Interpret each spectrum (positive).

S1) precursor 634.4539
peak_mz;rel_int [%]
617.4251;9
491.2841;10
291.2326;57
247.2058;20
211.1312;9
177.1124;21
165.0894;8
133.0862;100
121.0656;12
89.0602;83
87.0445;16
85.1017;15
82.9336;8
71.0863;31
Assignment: Level 3: C33H60O10 | [M+NH4]+ | Nonoxynol-9 or isomer | O(CCOCCO)CCOCCOCCOCCOCCOCCOCCOc1ccc(CCCCCCCCC)cc1. (Benzenoids > Phenol ethers). Retention time: 6.7 min.
Annotated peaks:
m/z 71.0863 C5H11+
m/z 85.1017 C6H13+
m/z 87.0445 C4H7O2+
m/z 89.0602 C4H9O2+
m/z 121.0656 C8H9O+
m/z 133.0862 C6H13O3+
m/z 177.1124 C8H17O4+
m/z 247.2058 C17H27O+
m/z 291.2326 C19H31O2+
m/z 491.2841 C24H43O10+
m/z 617.4251 C33H61O10+ (NH3 lost)

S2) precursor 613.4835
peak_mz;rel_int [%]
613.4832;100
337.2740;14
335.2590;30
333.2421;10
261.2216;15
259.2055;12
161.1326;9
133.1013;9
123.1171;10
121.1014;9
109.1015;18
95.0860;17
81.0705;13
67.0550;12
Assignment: C39H65O5+; most likely C39H64O5 as [M+H]+. No structure assigned. Likely class: Glycerolipids. Estimated probability 0.97. Retention time: 7.3 min.
Annotated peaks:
m/z 67.0550 C5H7+
m/z 81.0705 C6H9+
m/z 95.0860 C7H11+
m/z 109.1015 C8H13+
m/z 121.1014 C9H13+
m/z 123.1171 C9H15+
m/z 133.1013 C10H13+
m/z 161.1326 C12H17+
m/z 259.2055 C18H27O+
m/z 261.2216 C18H29O+
m/z 333.2421 C21H33O3+
m/z 335.2590 C21H35O3+
m/z 337.2740 C21H37O3+
m/z 613.4832 C39H65O5+ (precursor)

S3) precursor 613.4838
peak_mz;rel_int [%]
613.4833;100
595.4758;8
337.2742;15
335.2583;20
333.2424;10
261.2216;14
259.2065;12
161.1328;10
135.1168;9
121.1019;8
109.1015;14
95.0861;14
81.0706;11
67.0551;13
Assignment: C39H65O5+; most likely C39H64O5 as [M+H]+. No structure assigned. Likely class: Glycerolipids. Estimated probability 0.95. Retention time: 7.2 min.
Annotated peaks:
m/z 67.0551 C5H7+
m/z 81.0706 C6H9+
m/z 95.0861 C7H11+
m/z 109.1015 C8H13+
m/z 121.1019 C9H13+
m/z 135.1168 C10H15+
m/z 161.1328 C12H17+
m/z 259.2065 C18H27O+
m/z 261.2216 C18H29O+
m/z 333.2424 C21H33O3+
m/z 335.2583 C21H35O3+
m/z 337.2742 C21H37O3+
m/z 595.4758 C39H63O4+ (H2O lost)
m/z 613.4833 C39H65O5+ (precursor)

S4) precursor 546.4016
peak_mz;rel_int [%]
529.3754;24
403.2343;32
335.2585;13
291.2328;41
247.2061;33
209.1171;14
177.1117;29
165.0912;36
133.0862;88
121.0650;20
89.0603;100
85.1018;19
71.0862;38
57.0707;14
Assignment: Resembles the [M+NH4]+ spectrum of Nonoxynol-9 (CCCCCCCCCc1ccc(OCCOCCOCCOCCOCCOCCOCCOCCOCCO)cc1, m/z 634.4525); the precursor differs by -C4H8O2. So [M+NH4]+ of C29H52O8. The link is tentative. Retention time: 7.1 min.
Annotated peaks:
m/z 57.0707 C4H9+
m/z 71.0862 C5H11+
m/z 85.1018 C6H13+
m/z 121.0650 C8H9O+
m/z 165.0912 C10H13O2+
m/z 209.1171 C12H17O3+
m/z 247.2061 C17H27O+
m/z 291.2328 C19H31O2+
m/z 403.2343 C20H35O8+
m/z 529.3754 C29H53O8+ (NH3 lost)

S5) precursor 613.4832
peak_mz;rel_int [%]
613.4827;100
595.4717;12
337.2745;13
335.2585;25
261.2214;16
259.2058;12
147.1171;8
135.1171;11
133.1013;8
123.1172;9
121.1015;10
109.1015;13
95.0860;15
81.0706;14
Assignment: C39H65O5+; most likely C39H64O5 as [M+H]+. No structure assigned. Likely class: Glycerolipids. Estimated probability 0.98. Retention time: 7.3 min.
Annotated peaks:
m/z 81.0706 C6H9+
m/z 95.0860 C7H11+
m/z 109.1015 C8H13+
m/z 121.1015 C9H13+
m/z 123.1172 C9H15+
m/z 133.1013 C10H13+
m/z 135.1171 C10H15+
m/z 147.1171 C11H15+
m/z 259.2058 C18H27O+
m/z 261.2214 C18H29O+
m/z 335.2585 C21H35O3+
m/z 337.2745 C21H37O3+
m/z 595.4717 C39H63O4+ (H2O lost)
m/z 613.4827 C39H65O5+ (precursor)

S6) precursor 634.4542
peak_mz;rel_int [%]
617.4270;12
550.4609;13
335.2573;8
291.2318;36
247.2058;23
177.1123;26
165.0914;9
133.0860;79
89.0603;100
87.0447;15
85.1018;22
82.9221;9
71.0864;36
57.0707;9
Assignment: [M+NH4]+ of Nonoxynol-9 (C33H60O10); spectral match. CCCCCCCCCc1ccc(OCCOCCOCCOCCOCCOCCOCCOCCOCCO)cc1. Class: Benzenoids > Phenol ethers. Retention time: 6.8 min.
Annotated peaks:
m/z 57.0707 C4H9+
m/z 71.0864 C5H11+
m/z 85.1018 C6H13+
m/z 87.0447 C4H7O2+
m/z 89.0603 C4H9O2+
m/z 133.0860 C6H13O3+
m/z 165.0914 C10H13O2+
m/z 177.1123 C8H17O4+
m/z 247.2058 C17H27O+
m/z 291.2318 C19H31O2+
m/z 335.2573 C21H35O3+
m/z 617.4270 C33H61O10+ (NH3 lost)

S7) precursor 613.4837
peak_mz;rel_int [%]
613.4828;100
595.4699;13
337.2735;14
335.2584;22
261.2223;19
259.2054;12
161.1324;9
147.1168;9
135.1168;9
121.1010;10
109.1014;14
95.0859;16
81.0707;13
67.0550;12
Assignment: C39H65O5+; most likely C39H64O5 as [M+H]+. No structure assigned. Likely class: Glycerolipids. Estimated probability 0.96. Retention time: 7.3 min.
Annotated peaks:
m/z 67.0550 C5H7+
m/z 81.0707 C6H9+
m/z 95.0859 C7H11+
m/z 109.1014 C8H13+
m/z 121.1010 C9H13+
m/z 135.1168 C10H15+
m/z 147.1168 C11H15+
m/z 161.1324 C12H17+
m/z 259.2054 C18H27O+
m/z 261.2223 C18H29O+
m/z 335.2584 C21H35O3+
m/z 337.2735 C21H37O3+
m/z 613.4828 C39H65O5+ (precursor)

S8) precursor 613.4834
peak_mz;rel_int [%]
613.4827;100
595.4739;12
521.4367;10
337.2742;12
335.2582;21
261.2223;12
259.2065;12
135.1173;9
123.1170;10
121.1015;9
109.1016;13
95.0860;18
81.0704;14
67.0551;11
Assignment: C39H65O5+; most likely C39H64O5 as [M+H]+. No structure assigned. Likely class: Glycerolipids. Estimated probability 0.97. Retention time: 7.3 min.
Annotated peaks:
m/z 67.0551 C5H7+
m/z 81.0704 C6H9+
m/z 95.0860 C7H11+
m/z 109.1016 C8H13+
m/z 121.1015 C9H13+
m/z 123.1170 C9H15+
m/z 135.1173 C10H15+
m/z 259.2065 C18H27O+
m/z 261.2223 C18H29O+
m/z 335.2582 C21H35O3+
m/z 337.2742 C21H37O3+
m/z 521.4367 C36H57O2+ (C3H8O3 lost)
m/z 595.4739 C39H63O4+ (H2O lost)
m/z 613.4827 C39H65O5+ (precursor)

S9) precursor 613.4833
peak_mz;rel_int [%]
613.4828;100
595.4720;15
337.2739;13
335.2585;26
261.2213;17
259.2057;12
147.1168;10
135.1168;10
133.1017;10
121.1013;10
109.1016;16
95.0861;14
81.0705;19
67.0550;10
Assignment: C39H65O5+; most likely C39H64O5 as [M+H]+. No structure assigned. Likely class: Glycerolipids. Estimated probability 0.98. Retention time: 7.3 min.
Annotated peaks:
m/z 67.0550 C5H7+
m/z 81.0705 C6H9+
m/z 95.0861 C7H11+
m/z 109.1016 C8H13+
m/z 121.1013 C9H13+
m/z 133.1017 C10H13+
m/z 135.1168 C10H15+
m/z 147.1168 C11H15+
m/z 259.2057 C18H27O+
m/z 261.2213 C18H29O+
m/z 335.2585 C21H35O3+
m/z 337.2739 C21H37O3+
m/z 595.4720 C39H63O4+ (H2O lost)
m/z 613.4828 C39H65O5+ (precursor)

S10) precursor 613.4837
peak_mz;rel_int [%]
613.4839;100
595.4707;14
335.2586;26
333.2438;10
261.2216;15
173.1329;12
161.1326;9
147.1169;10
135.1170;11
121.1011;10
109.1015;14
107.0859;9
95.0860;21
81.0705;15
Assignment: C39H65O5+; most likely C39H64O5 as [M+H]+. No structure assigned. Likely class: Glycerolipids. Estimated probability 0.94. Retention time: 7.2 min.
Annotated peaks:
m/z 81.0705 C6H9+
m/z 95.0860 C7H11+
m/z 107.0859 C8H11+
m/z 109.1015 C8H13+
m/z 121.1011 C9H13+
m/z 135.1170 C10H15+
m/z 147.1169 C11H15+
m/z 161.1326 C12H17+
m/z 173.1329 C13H17+
m/z 261.2216 C18H29O+
m/z 333.2438 C21H33O3+
m/z 335.2586 C21H35O3+
m/z 595.4707 C39H63O4+ (H2O lost)
m/z 613.4839 C39H65O5+ (precursor)

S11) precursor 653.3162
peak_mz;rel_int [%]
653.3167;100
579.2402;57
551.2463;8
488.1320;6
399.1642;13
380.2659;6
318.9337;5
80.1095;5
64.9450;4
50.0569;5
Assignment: No confident match or formula. Retention time: 6.8 min.

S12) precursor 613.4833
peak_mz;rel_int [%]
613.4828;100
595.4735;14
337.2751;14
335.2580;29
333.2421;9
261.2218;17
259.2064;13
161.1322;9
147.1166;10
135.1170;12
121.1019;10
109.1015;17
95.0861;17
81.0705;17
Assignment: C39H65O5+; most likely C39H64O5 as [M+H]+. No structure assigned. Likely class: Glycerolipids. Estimated probability 0.98. Retention time: 7.3 min.
Annotated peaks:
m/z 81.0705 C6H9+
m/z 95.0861 C7H11+
m/z 109.1015 C8H13+
m/z 121.1019 C9H13+
m/z 135.1170 C10H15+
m/z 147.1166 C11H15+
m/z 161.1322 C12H17+
m/z 259.2064 C18H27O+
m/z 261.2218 C18H29O+
m/z 333.2421 C21H33O3+
m/z 335.2580 C21H35O3+
m/z 337.2751 C21H37O3+
m/z 595.4735 C39H63O4+ (H2O lost)
m/z 613.4828 C39H65O5+ (precursor)

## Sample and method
Source: Penstemon hirsutus
Instrument: Orbitrap Fusion
Study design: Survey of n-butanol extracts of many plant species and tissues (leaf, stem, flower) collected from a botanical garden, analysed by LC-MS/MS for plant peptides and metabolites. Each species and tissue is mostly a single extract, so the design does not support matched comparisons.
Material: flower
Setting: botanical garden, adult live plants
Project: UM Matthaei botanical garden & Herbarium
Tags: Plant peptides
